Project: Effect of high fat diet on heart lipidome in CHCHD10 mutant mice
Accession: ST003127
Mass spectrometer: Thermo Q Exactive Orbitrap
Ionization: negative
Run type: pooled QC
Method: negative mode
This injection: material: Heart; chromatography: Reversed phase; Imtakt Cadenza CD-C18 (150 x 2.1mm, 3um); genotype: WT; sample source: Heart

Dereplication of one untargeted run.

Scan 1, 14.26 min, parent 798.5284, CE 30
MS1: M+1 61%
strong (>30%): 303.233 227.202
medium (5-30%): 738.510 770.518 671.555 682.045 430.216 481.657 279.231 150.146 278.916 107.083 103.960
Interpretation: Level 3: PC 14:0_20:4 | C42H76NO8P | [M+HCOO]-.

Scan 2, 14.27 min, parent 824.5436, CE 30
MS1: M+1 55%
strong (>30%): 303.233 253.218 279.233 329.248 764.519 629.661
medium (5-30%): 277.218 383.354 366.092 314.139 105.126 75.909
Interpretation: Ion C45H79NO10P-, likely [M+HCOO]- of C44H78NO8P; structure open. Class: Glycerophospholipids.

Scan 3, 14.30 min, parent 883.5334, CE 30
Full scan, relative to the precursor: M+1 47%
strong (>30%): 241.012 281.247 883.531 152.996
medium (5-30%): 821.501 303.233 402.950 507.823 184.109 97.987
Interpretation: Level 3: PI 18:1_20:4 | C47H81O13P | [M-H]-.

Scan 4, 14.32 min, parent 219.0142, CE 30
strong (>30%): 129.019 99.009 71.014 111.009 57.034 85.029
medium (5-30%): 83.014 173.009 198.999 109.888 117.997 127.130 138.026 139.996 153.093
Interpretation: Ion formula C7H7O8-; adduct and structure open.

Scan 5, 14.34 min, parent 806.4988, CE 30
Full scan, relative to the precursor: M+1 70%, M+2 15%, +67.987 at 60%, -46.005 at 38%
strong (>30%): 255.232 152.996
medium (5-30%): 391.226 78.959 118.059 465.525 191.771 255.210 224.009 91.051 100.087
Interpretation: Ion formula C44H73NO10P-; adduct and structure open. Class: Glycerophospholipids.
